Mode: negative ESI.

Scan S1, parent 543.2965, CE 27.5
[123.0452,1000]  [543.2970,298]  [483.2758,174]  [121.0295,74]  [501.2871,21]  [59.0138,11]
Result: Fragment formulas: 483.2758 C29H39O6-, 123.0452 C7H7O2-. The ion is C31H43O8-. Confidence 0.99.

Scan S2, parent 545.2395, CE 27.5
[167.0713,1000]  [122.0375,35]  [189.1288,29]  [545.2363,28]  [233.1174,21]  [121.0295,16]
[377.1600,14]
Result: The ion is C29H37O10-. Confidence 0.96.

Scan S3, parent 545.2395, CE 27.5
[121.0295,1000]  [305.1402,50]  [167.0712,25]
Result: Likely formula C29H38O10 ([M-H]-, ion C29H37O10-). Class: Prenol lipids. Confidence 0.90.
Chance of each structure: 28% CC(=O)OC12COC1CC(O)C1(C)C(O)C(O)C3=C(C)C(O)CC3(C(C)(C)O)C(OC(=O)c3ccccc3)C21 as [M-H]- | 3% CC(=O)C1(O)CCC2(O)C3(O)C(O)C=C4CC(O)CCC4(C)C3CC(OC(=O)c3ccccc3)C12C as [M+HCOO]- | 69% not listed

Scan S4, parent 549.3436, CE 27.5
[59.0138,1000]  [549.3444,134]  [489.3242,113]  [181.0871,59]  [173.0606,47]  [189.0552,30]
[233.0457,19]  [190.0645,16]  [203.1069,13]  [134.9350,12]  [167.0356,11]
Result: Assigned ions: 181.0871 C10H13O3-, 173.0606 C11H9O2-, 59.0138 C2H3O2-. The ion is C31H49O8-. Confidence 0.95.

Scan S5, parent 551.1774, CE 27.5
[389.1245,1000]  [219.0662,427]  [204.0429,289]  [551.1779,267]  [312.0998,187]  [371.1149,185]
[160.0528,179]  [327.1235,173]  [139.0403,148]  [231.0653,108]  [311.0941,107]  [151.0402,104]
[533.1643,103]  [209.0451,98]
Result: Assigned ions: 389.1245 C20H21O8-, 371.1149 C20H19O7-, 219.0662 C12H11O4-. Likely formula C26H32O13 ([M-H]-, ion C26H31O13-). Confidence 0.98.

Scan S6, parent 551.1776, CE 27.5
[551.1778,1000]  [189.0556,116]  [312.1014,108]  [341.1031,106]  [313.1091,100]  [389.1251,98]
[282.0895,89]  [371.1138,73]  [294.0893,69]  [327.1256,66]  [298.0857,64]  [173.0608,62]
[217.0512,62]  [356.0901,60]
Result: Peaks explained: 341.1031 C19H17O6-, 189.0556 C11H9O3-. Likely formula C26H32O13 ([M-H]-, ion C26H31O13-). Confidence 0.99.

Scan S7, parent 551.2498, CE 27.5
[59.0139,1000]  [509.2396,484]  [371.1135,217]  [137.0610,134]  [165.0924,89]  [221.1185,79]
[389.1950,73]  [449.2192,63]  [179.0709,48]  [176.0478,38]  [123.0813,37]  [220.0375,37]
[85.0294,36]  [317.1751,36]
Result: Fragment formulas: 509.2396 C26H37O10-, 59.0139 C2H3O2-. Likely formula C28H40O11 ([M-H]-, ion C28H39O11-). Confidence 0.96.

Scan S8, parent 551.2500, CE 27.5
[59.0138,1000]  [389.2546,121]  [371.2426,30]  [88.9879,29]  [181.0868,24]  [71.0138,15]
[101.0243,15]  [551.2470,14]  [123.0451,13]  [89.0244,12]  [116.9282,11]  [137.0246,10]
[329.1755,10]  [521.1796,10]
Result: Ion formula probably C28H39O11-. Confidence 0.64.

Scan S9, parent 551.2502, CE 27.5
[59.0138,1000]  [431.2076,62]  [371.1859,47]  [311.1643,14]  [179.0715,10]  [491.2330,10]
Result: Fragment formulas: 431.2076 C24H31O7-, 371.1859 C22H27O5-, 59.0138 C2H3O2-. The ion is C28H39O11-. Confidence 0.94.

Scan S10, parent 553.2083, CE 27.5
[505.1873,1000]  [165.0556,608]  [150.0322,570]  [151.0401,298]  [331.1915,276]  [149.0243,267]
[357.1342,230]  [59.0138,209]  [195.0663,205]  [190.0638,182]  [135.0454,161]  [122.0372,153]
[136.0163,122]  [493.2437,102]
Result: Peaks explained: 505.1873 C29H29O8-, 331.1915 C20H27O4-, 165.0556 C9H9O3-, 151.0401 C8H7O3-. The ion is C30H33O10-. Confidence 0.99.

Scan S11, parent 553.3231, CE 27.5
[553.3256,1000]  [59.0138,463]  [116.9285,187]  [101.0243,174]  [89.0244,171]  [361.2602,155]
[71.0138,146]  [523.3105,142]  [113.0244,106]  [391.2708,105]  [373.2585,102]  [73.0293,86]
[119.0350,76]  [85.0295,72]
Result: Fragments: 101.0243 C4H5O3-, 59.0138 C2H3O2-. Likely formula C26H50O12 ([M-H]-, ion C26H49O12-). Confidence 0.93.

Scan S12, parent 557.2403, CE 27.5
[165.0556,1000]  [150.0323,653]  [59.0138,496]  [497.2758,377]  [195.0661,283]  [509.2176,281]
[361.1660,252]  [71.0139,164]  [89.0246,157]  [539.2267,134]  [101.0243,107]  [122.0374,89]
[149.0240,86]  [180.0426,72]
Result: Peaks explained: 509.2176 C29H33O8-, 195.0661 C10H11O4-, 165.0556 C9H9O3-, 59.0138 C2H3O2-. The ion is C30H37O10-. Confidence 0.99.

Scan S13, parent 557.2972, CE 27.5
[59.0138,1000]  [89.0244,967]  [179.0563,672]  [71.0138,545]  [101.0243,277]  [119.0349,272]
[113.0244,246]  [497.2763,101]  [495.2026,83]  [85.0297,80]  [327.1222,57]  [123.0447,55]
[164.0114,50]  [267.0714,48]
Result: Assigned ions: 89.0244 C3H5O3-, 59.0138 C2H3O2-. The ion is C28H45O11-. Confidence 0.96.

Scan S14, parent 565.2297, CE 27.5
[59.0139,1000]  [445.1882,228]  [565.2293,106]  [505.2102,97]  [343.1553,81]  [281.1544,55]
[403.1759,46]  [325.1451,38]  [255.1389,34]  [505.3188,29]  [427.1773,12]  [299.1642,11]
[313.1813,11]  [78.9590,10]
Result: Fragments: 445.1882 C24H29O8-, 403.1759 C22H27O7-, 343.1553 C20H23O5-, 281.1544 C19H21O2-, 59.0139 C2H3O2-. The ion is C28H37O12-. Confidence 0.97.

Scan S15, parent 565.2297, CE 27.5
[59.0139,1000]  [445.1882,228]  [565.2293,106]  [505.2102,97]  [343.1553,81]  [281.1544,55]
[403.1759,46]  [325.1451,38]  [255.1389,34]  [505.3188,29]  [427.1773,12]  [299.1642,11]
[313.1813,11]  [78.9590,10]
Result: Fragment formulas: 445.1882 C24H29O8-, 403.1759 C22H27O7-, 343.1553 C20H23O5-, 281.1544 C19H21O2-, 59.0139 C2H3O2-. The ion is C28H37O12-. Confidence 0.97.

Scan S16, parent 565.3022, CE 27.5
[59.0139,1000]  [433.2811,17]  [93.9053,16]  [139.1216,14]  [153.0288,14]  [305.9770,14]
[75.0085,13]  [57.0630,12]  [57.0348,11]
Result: Ion formula probably C30H45O10-. Confidence 0.77.

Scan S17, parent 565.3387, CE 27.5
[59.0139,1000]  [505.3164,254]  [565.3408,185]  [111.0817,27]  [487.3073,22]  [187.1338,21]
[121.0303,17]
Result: Main product ions: 505.3164 C29H45O7-, 59.0139 C2H3O2-. The ion is C31H49O9-. Confidence 0.96.

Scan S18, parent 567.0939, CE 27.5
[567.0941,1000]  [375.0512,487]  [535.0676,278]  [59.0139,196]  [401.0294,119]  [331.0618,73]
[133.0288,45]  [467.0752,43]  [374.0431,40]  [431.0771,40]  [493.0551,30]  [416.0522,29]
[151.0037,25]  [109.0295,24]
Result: Fragment formulas: 431.0771 C24H15O8-, 375.0512 C21H11O7-, 331.0618 C20H11O5-, 133.0288 C8H5O2-, 109.0295 C6H5O2-, 59.0139 C2H3O2-. Likely formula C31H20O11 ([M-H]-, ion C31H19O11-). Confidence 1.00.
Chance of each structure for C31H20O11 [M-H]-: 13% COc1ccc(-c2cc(=O)c3c(O)cc(O)cc3o2)cc1-c1c(O)cc(O)c2c(=O)cc(-c3ccc(O)c(O)c3)oc12 (in silico) | 7% COc1cc(-c2cc(=O)c3c(O)cc(O)c(-c4cc(-c5cc(=O)c6c(O)cc(O)cc6o5)ccc4O)c3o2)ccc1O | 80% not listed

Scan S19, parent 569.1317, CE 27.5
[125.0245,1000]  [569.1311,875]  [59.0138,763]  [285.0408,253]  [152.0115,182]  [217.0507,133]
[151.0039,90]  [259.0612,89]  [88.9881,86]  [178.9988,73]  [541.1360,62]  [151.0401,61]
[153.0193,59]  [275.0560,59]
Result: Assigned ions: 285.0408 C15H9O6-, 217.0507 C12H9O4-, 125.0245 C6H5O3-, 59.0138 C2H3O2-. Likely formula C28H26O13 ([M-H]-, ion C28H25O13-). Confidence 0.96.

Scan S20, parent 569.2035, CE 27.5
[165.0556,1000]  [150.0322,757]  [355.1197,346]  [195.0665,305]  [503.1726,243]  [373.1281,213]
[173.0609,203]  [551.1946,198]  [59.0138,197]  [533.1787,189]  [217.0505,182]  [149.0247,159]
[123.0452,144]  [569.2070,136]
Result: Peaks explained: 355.1197 C20H19O6-, 195.0665 C10H11O4-, 165.0556 C9H9O3-. The ion is C30H33O11-. Confidence 1.00.

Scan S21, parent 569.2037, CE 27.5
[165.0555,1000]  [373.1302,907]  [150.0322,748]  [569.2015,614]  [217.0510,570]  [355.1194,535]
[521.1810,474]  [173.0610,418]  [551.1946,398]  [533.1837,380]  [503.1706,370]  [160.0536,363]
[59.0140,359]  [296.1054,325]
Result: Main product ions: 521.1810 C29H29O9-, 373.1302 C20H21O7-, 355.1194 C20H19O6-, 217.0510 C12H9O4-, 173.0610 C11H9O2-, 165.0555 C9H9O3-. Likely formula C30H34O11 ([M-H]-, ion C30H33O11-). Confidence 0.98.

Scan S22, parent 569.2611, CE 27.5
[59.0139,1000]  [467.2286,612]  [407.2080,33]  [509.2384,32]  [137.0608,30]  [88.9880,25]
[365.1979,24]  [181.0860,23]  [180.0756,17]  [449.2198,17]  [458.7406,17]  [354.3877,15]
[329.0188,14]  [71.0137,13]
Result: Main product ions: 467.2286 C24H35O9-, 59.0139 C2H3O2-. The ion is C28H41O12-. Confidence 0.97.

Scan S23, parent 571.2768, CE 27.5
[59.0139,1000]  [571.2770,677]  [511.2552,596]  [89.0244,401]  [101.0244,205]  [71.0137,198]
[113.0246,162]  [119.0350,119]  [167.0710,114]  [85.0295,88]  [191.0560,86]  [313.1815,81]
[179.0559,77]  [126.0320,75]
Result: Main product ions: 511.2552 C26H39O10-, 59.0139 C2H3O2-. The ion is C28H43O12-. Confidence 0.95.

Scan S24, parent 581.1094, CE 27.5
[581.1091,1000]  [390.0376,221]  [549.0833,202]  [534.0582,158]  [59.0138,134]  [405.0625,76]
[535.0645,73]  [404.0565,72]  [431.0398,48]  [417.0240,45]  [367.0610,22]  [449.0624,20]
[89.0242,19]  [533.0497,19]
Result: Fragments: 549.0833 C31H17O10-, 405.0625 C22H13O8-, 89.0242 C3H5O3-, 59.0138 C2H3O2-. Likely formula C32H22O11 ([M-H]-, ion C32H21O11-). Confidence 0.99.

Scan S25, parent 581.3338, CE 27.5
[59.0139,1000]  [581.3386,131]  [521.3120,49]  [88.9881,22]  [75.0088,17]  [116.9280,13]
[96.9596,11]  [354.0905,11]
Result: Fragments: 521.3120 C29H45O8-, 59.0139 C2H3O2-. The ion is C31H49O10-. Confidence 0.93.
Chance of each structure for C31H50O10 [M-H]-: 20% C=CC1(C)C=C2CCC3C(C)(C)C(OC4OC(CO)C(O)C4O)CCC3(C)C2CC1OC1OC(C)C(O)C(O)C1O | 80% not listed

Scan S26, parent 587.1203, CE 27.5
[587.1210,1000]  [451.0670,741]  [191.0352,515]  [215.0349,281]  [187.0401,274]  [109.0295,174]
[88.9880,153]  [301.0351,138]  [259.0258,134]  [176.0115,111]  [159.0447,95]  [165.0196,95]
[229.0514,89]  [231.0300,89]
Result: Peaks explained: 451.0670 C23H15O10-, 191.0352 C10H7O4-. Likely formula C31H24O12 ([M-H]-, ion C31H23O12-). Confidence 0.97.

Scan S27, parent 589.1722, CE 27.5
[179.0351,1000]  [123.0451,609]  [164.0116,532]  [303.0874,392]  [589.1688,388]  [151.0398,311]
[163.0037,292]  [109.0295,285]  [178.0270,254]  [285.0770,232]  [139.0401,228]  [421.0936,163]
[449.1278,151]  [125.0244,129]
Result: Fragment formulas: 303.0874 C16H15O6-, 285.0770 C16H13O5-, 179.0351 C9H7O4-, 151.0398 C8H7O3-, 123.0451 C7H7O2-, 109.0295 C6H5O2-. The ion is C32H29O11-. Confidence 1.00.

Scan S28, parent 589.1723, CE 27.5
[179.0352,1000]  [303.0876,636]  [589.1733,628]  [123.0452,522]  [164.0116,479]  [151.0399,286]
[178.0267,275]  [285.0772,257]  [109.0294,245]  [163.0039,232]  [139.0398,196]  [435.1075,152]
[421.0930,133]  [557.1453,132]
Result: Fragment formulas: 303.0876 C16H15O6-, 179.0352 C9H7O4-, 123.0452 C7H7O2-. The ion is C32H29O11-. Confidence 1.00.

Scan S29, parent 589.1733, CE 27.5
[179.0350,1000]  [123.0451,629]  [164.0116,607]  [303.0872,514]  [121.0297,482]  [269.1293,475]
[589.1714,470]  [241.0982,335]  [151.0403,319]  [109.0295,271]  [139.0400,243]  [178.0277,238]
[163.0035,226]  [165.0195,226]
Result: Fragment formulas: 303.0872 C16H15O6-, 179.0350 C9H7O4-, 123.0451 C7H7O2-. Likely formula C32H30O11 ([M-H]-, ion C32H29O11-). Confidence 0.95.

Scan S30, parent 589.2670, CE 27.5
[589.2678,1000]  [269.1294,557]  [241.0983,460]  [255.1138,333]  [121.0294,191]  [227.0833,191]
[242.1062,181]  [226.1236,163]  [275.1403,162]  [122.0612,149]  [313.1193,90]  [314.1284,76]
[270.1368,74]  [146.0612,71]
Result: Fragment formulas: 269.1294 C16H17N2O2-, 255.1138 C15H15N2O2-, 241.0983 C14H13N2O2-, 227.0833 C13H11N2O2-, 226.1236 C15H16NO-, 121.0294 C7H5O2-. Likely formula C32H38N4O7 ([M-H]-, ion C32H37N4O7-). Confidence 0.96.

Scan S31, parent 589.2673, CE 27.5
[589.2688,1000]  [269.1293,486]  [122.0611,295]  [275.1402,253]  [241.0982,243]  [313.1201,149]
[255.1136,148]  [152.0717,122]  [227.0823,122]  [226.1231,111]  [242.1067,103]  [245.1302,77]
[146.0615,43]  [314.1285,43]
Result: Assigned ions: 275.1402 C15H19N2O3-, 269.1293 C16H17N2O2-, 122.0611 C7H8NO-. The ion is C32H37N4O7-. Confidence 0.98.

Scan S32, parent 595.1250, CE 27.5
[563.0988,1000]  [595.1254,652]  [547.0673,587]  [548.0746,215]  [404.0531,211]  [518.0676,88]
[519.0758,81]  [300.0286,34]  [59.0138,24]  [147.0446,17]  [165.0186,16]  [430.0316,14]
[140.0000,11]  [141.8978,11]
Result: Likely formula C33H24O11 ([M-H]-, ion C33H23O11-). Class: Flavonoids. Confidence 0.99.

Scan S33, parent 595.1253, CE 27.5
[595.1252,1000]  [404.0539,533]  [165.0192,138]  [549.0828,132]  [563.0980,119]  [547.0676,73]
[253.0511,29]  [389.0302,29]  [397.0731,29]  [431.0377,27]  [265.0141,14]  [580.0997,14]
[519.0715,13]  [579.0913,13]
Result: Peaks explained: 563.0980 C32H19O10-, 549.0828 C31H17O10-, 165.0192 C8H5O4-. Likely formula C33H24O11 ([M-H]-, ion C33H23O11-). Class: Flavonoids. Confidence 0.98.

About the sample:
Source given for the study: Taxus wallichiana var. chinensis
Mass spectrometer: Q Exactive
Project: Reference metabolome of Taxus wallichiana var. chinensis, several tissues, redundant spectra removed
